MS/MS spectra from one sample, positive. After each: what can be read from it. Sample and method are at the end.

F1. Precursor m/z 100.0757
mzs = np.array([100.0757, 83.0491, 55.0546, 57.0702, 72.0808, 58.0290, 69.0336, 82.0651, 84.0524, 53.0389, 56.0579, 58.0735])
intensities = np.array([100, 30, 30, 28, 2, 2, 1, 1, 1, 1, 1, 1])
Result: Composition C5H10NO+; not identified further. Retention time: 210 s.

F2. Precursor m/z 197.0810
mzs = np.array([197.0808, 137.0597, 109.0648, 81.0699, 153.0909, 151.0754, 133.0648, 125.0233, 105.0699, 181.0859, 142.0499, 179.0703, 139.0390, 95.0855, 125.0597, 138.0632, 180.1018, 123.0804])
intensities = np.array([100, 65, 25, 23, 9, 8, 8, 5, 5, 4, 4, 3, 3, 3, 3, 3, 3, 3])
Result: Level 3: related to the [M+H]+ ion of Terrein, CCCC1CC(=O)C(=O)C1=O, with +C2H2O (+42.0106 Da). Ion C10H13O4+, neutral C10H12O4. The scaffold is a hypothesis. Retention time: 210 s.

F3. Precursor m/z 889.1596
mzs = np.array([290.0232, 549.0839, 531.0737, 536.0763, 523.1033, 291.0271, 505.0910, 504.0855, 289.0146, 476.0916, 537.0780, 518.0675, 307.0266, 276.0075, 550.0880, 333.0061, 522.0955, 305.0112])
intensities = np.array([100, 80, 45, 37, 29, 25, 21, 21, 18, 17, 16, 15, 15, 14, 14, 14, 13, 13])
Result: No confident match or formula. Retention time: 211 s.

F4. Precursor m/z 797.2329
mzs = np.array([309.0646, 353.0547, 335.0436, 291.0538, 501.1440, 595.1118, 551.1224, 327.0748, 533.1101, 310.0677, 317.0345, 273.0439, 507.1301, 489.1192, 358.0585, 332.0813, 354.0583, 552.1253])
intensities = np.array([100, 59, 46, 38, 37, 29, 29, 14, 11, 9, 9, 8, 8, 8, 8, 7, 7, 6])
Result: Unknown. Retention time: 211 s.

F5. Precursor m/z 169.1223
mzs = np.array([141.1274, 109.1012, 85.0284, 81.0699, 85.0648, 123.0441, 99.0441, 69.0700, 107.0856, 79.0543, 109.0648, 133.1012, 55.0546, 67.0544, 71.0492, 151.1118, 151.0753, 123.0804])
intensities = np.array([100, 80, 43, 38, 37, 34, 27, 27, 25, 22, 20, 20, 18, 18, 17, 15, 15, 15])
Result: Composition C10H17O2+; not identified further. Retention time: 211 s.

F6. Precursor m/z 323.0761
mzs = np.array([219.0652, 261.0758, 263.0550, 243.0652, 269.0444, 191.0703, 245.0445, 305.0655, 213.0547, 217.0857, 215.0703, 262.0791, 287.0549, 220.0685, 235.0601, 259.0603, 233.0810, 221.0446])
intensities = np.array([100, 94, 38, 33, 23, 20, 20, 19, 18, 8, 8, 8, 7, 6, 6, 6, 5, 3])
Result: Composition C15H15O8+; not identified further. Retention time: 212 s.

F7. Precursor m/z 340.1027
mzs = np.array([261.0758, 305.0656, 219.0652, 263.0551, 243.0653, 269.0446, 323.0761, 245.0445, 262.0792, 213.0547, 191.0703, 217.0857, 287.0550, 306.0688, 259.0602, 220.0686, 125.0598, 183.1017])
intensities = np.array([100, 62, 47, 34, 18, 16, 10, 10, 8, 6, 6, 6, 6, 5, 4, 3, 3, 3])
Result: Composition C15H18NO8+; not identified further. Retention time: 212 s.

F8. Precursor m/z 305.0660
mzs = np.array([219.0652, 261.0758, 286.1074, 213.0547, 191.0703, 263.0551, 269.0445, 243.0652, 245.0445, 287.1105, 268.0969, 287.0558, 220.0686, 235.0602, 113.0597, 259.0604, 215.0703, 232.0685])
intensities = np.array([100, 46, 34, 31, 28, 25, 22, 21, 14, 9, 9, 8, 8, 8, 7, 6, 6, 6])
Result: Composition C15H13O7+; not identified further. Co-elutes with F6, which gives this ion as a fragment: possibly formed in the source. Retention time: 212 s.

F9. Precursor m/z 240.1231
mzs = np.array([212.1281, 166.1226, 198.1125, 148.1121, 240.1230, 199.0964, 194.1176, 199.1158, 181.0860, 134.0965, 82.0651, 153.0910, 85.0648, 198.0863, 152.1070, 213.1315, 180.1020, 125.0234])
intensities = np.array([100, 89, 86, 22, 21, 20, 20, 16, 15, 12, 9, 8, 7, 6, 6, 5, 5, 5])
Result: Composition C12H18NO4+; not identified further. Retention time: 213 s.

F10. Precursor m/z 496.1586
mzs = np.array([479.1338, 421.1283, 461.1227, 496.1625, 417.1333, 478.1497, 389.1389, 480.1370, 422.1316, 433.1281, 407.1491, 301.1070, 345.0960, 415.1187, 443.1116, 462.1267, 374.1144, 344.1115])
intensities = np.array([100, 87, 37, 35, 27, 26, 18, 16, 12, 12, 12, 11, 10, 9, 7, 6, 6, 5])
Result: Composition C26H26NO9+; not identified further. Retention time: 213 s.

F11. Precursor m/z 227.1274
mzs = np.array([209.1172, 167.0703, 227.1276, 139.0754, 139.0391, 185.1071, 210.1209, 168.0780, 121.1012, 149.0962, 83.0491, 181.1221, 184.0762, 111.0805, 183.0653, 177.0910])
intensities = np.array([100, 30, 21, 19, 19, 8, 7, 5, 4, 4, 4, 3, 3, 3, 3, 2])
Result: Likely formula C12H18O4 ([M+H]+, ion C12H19O4+). Retention time: 214 s.
Ranked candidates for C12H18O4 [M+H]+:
  Scopupyrone, COc1cc(C(C)CC(C)O)oc(=O)c1C (31%)
  none of these (69%)

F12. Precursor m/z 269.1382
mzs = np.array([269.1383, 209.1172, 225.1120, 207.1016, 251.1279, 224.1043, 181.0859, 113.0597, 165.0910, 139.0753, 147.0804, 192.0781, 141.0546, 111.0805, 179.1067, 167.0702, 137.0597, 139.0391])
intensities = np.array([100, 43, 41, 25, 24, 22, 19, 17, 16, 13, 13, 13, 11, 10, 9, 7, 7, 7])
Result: Composition C14H21O5+; not identified further. Retention time: 214 s.

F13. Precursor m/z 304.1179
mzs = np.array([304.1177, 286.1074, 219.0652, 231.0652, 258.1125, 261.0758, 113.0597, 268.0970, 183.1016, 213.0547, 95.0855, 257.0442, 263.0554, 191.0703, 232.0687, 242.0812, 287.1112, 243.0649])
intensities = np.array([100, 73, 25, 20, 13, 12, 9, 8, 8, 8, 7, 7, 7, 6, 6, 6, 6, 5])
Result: Likely formula C16H17NO5 ([M+H]+, ion C16H18NO5+). Retention time: 215 s.

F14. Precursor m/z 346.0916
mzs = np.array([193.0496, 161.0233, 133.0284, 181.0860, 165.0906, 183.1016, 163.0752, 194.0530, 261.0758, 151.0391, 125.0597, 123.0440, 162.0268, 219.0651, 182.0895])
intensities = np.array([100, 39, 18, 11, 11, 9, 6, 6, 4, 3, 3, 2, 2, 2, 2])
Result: Composition C17H16NO7+; not identified further. Retention time: 218 s.

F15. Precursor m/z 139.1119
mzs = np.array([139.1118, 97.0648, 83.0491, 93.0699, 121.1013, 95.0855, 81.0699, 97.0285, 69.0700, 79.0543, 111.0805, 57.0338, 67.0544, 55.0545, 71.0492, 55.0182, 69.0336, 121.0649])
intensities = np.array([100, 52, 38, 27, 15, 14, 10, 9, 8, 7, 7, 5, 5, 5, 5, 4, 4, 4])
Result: Composition C9H15O+; not identified further. Retention time: 219 s.

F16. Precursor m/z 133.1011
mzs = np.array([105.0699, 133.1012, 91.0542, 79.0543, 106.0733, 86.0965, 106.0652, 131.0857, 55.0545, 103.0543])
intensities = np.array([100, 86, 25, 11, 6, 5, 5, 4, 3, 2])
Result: Composition C10H13+; not identified further. Possibly formed in the source. Retention time: 219 s.

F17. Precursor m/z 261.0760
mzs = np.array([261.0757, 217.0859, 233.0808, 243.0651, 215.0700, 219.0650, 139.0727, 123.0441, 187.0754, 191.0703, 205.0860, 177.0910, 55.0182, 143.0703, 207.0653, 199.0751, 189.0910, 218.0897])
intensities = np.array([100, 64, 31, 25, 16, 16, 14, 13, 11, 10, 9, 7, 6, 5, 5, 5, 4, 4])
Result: Likely formula C14H12O5 ([M+H]+, ion C14H13O5+). Retention time: 219 s.
Ranked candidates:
  1-deoxyrubralactone, COc1cc(O)c2c(=O)oc3c(c2c1)C(C)CC3=O as [M+H]+ (19%)
  Alternarienonic acid, COc1cc(O)c(C(=O)O)c(C2=C(C)CC(O)C2=O)c1 as [M+H-H2O]+ (7%)
  none of these (74%)

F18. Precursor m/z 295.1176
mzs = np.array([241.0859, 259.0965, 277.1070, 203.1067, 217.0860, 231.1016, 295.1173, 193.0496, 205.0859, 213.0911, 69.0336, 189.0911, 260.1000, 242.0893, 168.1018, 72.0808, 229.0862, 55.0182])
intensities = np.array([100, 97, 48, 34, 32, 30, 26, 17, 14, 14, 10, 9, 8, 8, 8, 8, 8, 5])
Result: Likely formula C15H18O6 ([M+H]+, ion C15H19O6+). Retention time: 221 s.
Ranked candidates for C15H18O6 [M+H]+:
  COc1cc(O)c2c(c1)C1CC(O)C(O)CC1(C)OC2=O (29%)
  Scytalol A, COc1cc(O)c2c(c1)C(O)C1CC(C)(O)OCC1C2=O (3%)
  none of these (68%)

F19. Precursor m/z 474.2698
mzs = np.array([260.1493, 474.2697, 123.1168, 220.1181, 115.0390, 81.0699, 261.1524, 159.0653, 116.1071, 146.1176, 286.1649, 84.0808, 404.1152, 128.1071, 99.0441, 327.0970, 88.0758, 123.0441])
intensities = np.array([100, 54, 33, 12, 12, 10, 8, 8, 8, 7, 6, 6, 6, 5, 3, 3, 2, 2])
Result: Likely formula C23H39NO9 ([M+H]+, ion C23H40NO9+). Class: Carboxylic acids and derivatives. Retention time: 221 s.
Ranked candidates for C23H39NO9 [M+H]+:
  COC(=O)CCC(=O)OCCOCCN1C(C)(C)CC(OC(=O)CCC(=O)OC)CC1(C)C (in silico) (22%)
  none of these (78%)

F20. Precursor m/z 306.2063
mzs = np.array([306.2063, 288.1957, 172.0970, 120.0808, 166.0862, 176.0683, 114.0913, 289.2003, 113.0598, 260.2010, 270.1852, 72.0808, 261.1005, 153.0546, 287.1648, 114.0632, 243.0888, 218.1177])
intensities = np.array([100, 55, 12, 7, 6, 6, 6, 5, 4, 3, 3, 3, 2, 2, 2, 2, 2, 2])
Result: Likely formula C18H27NO3 ([M+H]+, ion C18H28NO3+). Retention time: 226 s.

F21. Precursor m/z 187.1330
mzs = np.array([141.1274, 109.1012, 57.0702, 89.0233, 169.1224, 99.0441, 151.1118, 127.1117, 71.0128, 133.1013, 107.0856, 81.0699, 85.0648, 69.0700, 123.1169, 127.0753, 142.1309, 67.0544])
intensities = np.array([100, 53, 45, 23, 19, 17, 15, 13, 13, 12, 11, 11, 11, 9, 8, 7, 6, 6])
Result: Likely formula C10H18O3 ([M+H]+, ion C10H19O3+). Retention time: 227 s.

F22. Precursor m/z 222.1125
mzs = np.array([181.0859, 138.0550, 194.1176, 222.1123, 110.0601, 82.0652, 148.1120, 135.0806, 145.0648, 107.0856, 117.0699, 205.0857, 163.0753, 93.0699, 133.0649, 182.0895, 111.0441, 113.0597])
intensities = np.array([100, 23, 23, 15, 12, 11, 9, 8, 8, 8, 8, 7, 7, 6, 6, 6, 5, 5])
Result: Composition C12H16NO3+; not identified further. Retention time: 228 s.

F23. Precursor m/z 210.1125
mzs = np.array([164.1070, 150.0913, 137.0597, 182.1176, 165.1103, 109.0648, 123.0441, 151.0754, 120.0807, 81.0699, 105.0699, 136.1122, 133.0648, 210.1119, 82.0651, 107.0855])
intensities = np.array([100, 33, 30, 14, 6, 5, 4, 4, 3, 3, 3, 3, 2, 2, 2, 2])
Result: Composition C11H16NO3+; not identified further. Retention time: 228 s.

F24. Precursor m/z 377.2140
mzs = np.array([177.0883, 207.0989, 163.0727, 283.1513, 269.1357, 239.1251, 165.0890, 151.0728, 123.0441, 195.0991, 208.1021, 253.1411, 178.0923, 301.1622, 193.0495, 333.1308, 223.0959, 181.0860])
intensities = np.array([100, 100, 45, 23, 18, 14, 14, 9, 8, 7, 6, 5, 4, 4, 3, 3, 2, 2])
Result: [M+H]+ of C14H28N6O6; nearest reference COCN(CO)c1nc(N(COC)COC)nc(N(COC)COC)n1, or a close isomer. Retention time: 230 s.

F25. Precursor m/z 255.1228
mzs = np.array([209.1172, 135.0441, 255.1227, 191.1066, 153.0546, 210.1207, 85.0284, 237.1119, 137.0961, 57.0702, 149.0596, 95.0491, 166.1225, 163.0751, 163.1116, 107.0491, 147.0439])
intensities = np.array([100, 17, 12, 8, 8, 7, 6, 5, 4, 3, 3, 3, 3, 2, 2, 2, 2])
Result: Likely formula C13H18O5 ([M+H]+, ion C13H19O5+). Retention time: 230 s.

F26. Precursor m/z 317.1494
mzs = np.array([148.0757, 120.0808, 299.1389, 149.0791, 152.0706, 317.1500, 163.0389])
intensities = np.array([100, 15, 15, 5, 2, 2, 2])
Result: Best ion formula, uncertain: C17H21N2O4+. Retention time: 231 s.

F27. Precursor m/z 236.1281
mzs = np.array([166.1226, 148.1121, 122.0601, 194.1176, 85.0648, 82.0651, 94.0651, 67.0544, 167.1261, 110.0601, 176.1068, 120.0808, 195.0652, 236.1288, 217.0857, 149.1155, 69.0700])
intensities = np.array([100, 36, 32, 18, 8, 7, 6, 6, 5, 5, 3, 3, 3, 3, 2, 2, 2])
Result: Composition C13H18NO3+; not identified further. Retention time: 232 s.

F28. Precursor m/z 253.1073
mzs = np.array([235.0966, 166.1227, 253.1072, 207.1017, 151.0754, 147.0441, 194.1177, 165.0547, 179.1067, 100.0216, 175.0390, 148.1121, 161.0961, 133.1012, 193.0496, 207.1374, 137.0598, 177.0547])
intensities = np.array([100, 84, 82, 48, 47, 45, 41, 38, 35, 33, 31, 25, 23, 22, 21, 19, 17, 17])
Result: Composition C13H17O5+; not identified further. This ion alone may not settle the call. Retention time: 232 s.

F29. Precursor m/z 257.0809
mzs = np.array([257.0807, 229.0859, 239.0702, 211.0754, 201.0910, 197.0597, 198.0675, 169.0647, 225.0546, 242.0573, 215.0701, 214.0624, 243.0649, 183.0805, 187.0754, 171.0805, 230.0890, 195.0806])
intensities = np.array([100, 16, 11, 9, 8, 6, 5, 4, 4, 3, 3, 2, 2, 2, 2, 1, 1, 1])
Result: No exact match. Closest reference: (R)Semivioxanthin, COc1cc(O)c2c(O)c3c(cc2c1)CC(C)OC3=O ([M+H]+ 275.0914), shifted by -18.0106 (-H2O). That gives C15H13O4+. The formula is firmer than the structure. Retention time: 233 s.

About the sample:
Source: Alternaria
MS platform: Q Exactive
Sample: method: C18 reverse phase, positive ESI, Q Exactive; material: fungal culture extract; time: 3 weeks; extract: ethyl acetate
Dataset: Chemical and Genetic Fungal Diversity
Tags: LCMS, ALTERNARIA
